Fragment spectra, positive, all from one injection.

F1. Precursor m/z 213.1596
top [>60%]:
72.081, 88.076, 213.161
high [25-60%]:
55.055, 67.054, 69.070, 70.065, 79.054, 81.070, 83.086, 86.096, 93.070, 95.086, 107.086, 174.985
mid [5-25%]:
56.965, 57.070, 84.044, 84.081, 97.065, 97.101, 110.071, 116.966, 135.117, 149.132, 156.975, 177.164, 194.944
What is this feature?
The ion is C11H21N2O2+. Elutes at 117 s.
Peak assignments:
213.161: precursor
135.117: C10H15+ (loss of CH6N2O2)
107.086: C8H11+ (loss of C3H10N2O2)
97.101: C7H13+ (loss of C4H8N2O2)
97.065: C6H9O+ (loss of C5H12N2O)
95.086: C7H11+ (loss of C4H10N2O2)
93.070: C7H9+ (loss of C4H12N2O2)
88.076: C4H10NO+ (loss of C7H11NO)
86.096: C5H12N+ (loss of C6H9NO2)
84.081: C5H10N+ (loss of C6H11NO2)
84.044: C4H6NO+ (loss of C7H15NO)
83.086: C6H11+ (loss of C5H10N2O2)
81.070: C6H9+ (loss of C5H12N2O2)
79.054: C6H7+ (loss of C5H14N2O2)
72.081: C4H10N+ (loss of C7H11NO2)
70.065: C4H8N+ (loss of C7H13NO2)
69.070: C5H9+ (loss of C6H12N2O2)
67.054: C5H7+ (loss of C6H14N2O2)
57.070: C4H9+ (loss of C7H12N2O2)
55.055: C4H7+ (loss of C7H14N2O2)

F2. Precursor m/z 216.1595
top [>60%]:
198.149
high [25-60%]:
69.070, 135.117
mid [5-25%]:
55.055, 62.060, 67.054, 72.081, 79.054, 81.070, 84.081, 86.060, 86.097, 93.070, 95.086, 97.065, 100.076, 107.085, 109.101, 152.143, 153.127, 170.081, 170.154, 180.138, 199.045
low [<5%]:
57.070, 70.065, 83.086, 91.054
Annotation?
Ion C11H22NO3+, likely [M+H]+ of C11H21NO3; structure open. Elutes at 159 s.
Peak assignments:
198.149: C11H20NO2+ (loss of H2O)
180.138: C11H18NO+ (loss of 2 H2O)
170.154: C10H20NO+ (loss of CH2O2)
153.127: C10H17O+ (loss of CH5NO2)
152.143: C10H18N+ (loss of CH2O2 + H2O)
135.117: C10H15+ (loss of CH7NO3)
109.101: C8H13+ (loss of C3H9NO3)
107.085: C8H11+ (loss of C3H11NO3)
100.076: C5H10NO+ (loss of C6H12O2)
97.065: C6H9O+ (loss of C5H13NO2)
95.086: C7H11+ (loss of C4H11NO3)
93.070: C7H9+ (loss of C4H13NO3)
86.097: C5H12N+ (loss of C6H10O3)
86.060: C4H8NO+ (loss of C7H14O2)
84.081: C5H10N+ (loss of C6H12O3)
81.070: C6H9+ (loss of C5H13NO3)
79.054: C6H7+ (loss of C5H15NO3)
72.081: C4H10N+ (loss of C7H12O3)
69.070: C5H9+ (loss of C6H13NO3)
67.054: C5H7+ (loss of C6H15NO3)
62.060: C2H8NO+ (loss of C9H14O2)
55.055: C4H7+ (loss of C7H15NO3)

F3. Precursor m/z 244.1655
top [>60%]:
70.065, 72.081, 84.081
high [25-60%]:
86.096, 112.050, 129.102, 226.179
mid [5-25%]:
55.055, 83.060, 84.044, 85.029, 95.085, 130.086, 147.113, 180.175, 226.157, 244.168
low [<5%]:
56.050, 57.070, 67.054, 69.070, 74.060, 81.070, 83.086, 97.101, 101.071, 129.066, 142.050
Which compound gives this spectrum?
Ion C11H22N3O3+, likely [M+H]+ of C11H21N3O3; structure open. Class: Carboxylic acids and derivatives. Elutes at 94 s.
Peak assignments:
244.168: precursor
147.113: C6H15N2O2+ (loss of C5H7NO)
130.086: C6H12NO2+ (loss of C5H10N2O)
129.102: C6H13N2O+ (loss of C5H9NO2)
112.050: C4H6N3O+ (loss of C7H16O2)
95.085: C7H11+ (loss of C4H11N3O3)
86.096: C5H12N+ (loss of C6H10N2O3)
85.029: C4H5O2+ (loss of C7H17N3O)
84.081: C5H10N+ (loss of C6H12N2O3)
84.044: C4H6NO+ (loss of C7H16N2O2)
83.060: C4H7N2+ (loss of C7H15NO3)
81.070: C6H9+ (loss of C5H13N3O3)
72.081: C4H10N+ (loss of C7H12N2O3)
70.065: C4H8N+ (loss of C7H14N2O3)
57.070: C4H9+ (loss of C7H13N3O3)
55.055: C4H7+ (loss of C7H15N3O3)

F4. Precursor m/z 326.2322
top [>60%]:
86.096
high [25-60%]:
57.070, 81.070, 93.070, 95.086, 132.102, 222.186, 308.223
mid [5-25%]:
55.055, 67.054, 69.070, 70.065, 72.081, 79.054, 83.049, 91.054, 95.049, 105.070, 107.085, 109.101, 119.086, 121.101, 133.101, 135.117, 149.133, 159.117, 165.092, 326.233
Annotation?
The ion is C18H32NO4+. Class: Carboxylic acids and derivatives. Elutes at 168 s.
Peak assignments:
326.233: precursor
308.223: C18H30NO3+ (loss of H2O)
222.186: C14H24NO+ (loss of C4H8O3)
165.092: C10H13O2+ (loss of C8H19NO2)
159.117: C12H15+ (loss of C6H17NO4)
149.133: C11H17+ (loss of C7H15NO4)
135.117: C10H15+ (loss of C8H17NO4)
133.101: C10H13+ (loss of C8H19NO4)
132.102: C6H14NO2+ (loss of C12H18O2)
121.101: C9H13+
119.086: C9H11+
109.101: C8H13+
107.085: C8H11+
105.070: C8H9+
95.086: C7H11+
95.049: C6H7O+
93.070: C7H9+
91.054: C7H7+
86.096: C5H12N+
83.049: C5H7O+
81.070: C6H9+
79.054: C6H7+
72.081: C4H10N+
70.065: C4H8N+
69.070: C5H9+
67.054: C5H7+
57.070: C4H9+
55.055: C4H7+
Possible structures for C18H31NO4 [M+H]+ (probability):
21% N-<9,10-dihydrojasmonoyl>-(S)-isoleucine, CCCCCC1C(=O)CCC1CC(=O)NC(C(=O)O)C(C)CC
79% something else

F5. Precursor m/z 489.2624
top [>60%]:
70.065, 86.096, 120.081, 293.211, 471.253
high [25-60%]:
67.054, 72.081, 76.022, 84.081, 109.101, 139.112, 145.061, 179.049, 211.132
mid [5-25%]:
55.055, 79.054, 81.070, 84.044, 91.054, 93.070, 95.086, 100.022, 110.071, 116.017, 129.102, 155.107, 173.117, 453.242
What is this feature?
Best ion formula, uncertain: C23H41N2O7S+. This ion alone may not settle the call. Elutes at 162 s.
Peak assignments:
471.253: C23H39N2O6S+ (loss of H2O)
453.242: C23H37N2O5S+ (loss of 2 H2O)
293.211: C18H29O3+ (loss of C5H12N2O4S)
211.132: C12H19O3+
173.117: C9H17O3+
155.107: C9H15O2+
145.061: C5H9N2O3+
139.112: C9H15O+
129.102: C6H13N2O+
120.081: C8H10N+
116.017: C4H6NOS+
109.101: C8H13+
100.022: C4H6NS+
95.086: C7H11+
93.070: C7H9+
91.054: C7H7+
86.096: C5H12N+
84.081: C5H10N+
84.044: C4H6NO+
81.070: C6H9+
79.054: C6H7+
76.022: C2H6NS+
72.081: C4H10N+
70.065: C4H8N+
67.054: C5H7+
55.055: C4H7+

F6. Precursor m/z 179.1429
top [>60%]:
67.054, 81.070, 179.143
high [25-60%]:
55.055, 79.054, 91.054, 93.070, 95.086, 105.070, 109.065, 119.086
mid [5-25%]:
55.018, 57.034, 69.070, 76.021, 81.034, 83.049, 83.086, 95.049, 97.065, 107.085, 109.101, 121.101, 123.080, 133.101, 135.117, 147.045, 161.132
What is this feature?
The ion is C12H19O+. Elutes at 185 s.
Peak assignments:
179.143: precursor
161.132: C12H17+ (loss of H2O)
135.117: C10H15+ (loss of C2H4O)
133.101: C10H13+ (loss of C2H6O)
123.080: C8H11O+ (loss of C4H8)
121.101: C9H13+ (loss of C3H6O)
119.086: C9H11+ (loss of C3H8O)
109.101: C8H13+ (loss of C4H6O)
109.065: C7H9O+ (loss of C5H10)
107.085: C8H11+ (loss of C4H8O)
105.070: C8H9+ (loss of C4H10O)
97.065: C6H9O+ (loss of C6H10)
95.086: C7H11+ (loss of C5H8O)
95.049: C6H7O+ (loss of C6H12)
93.070: C7H9+ (loss of C5H10O)
91.054: C7H7+ (loss of C5H12O)
83.086: C6H11+ (loss of C6H8O)
83.049: C5H7O+ (loss of C7H12)
81.070: C6H9+ (loss of C6H10O)
81.034: C5H5O+ (loss of C7H14)
79.054: C6H7+ (loss of C6H12O)
69.070: C5H9+ (loss of C7H10O)
67.054: C5H7+ (loss of C7H12O)
57.034: C3H5O+ (loss of C9H14)
55.055: C4H7+ (loss of C8H12O)
55.018: C3H3O+ (loss of C9H16)

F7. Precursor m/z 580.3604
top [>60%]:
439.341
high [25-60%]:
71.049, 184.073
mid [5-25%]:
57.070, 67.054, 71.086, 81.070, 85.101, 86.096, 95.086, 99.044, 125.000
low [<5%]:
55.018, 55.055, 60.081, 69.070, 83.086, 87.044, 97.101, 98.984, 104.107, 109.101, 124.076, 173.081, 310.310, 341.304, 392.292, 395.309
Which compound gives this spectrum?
The ion is C28H55NO9P+. Class: Glycerophospholipids. Elutes at 189 s.
Peak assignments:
439.341: C26H47O5+ (loss of C2H8NO4P)
184.073: C5H15NO4P+
125.000: C2H6O4P+
124.076: C7H10NO+
109.101: C8H13+
99.044: C5H7O2+
95.086: C7H11+
86.096: C5H12N+
85.101: C6H13+
83.086: C6H11+
81.070: C6H9+
71.086: C5H11+
71.049: C4H7O+
69.070: C5H9+
67.054: C5H7+
57.070: C4H9+

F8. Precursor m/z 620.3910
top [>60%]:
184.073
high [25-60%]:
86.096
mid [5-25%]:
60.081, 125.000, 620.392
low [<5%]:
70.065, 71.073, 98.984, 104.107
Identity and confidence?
The ion is C31H59NO9P+. Class: Glycerophospholipids. Elutes at 186 s.
Peak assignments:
620.392: precursor
184.073: C5H15NO4P+
125.000: C2H6O4P+
86.096: C5H12N+
60.081: C3H10N+

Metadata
Source: Mus musculus
Mass spectrometer: Q Exactive
Study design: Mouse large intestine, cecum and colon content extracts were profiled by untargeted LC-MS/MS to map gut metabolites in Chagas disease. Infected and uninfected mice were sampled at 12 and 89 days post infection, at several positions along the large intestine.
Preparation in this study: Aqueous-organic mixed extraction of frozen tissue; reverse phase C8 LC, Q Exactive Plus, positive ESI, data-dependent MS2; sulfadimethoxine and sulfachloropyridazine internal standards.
Treatment: uninfected control
Health: healthy
Time: 89 days post infection
Material: large intestine tissue
Method: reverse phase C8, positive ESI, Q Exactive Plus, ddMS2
Setting: 7.5 cm from anus
Data set: Mice GIMap Large-Intestine Positive
MassIVE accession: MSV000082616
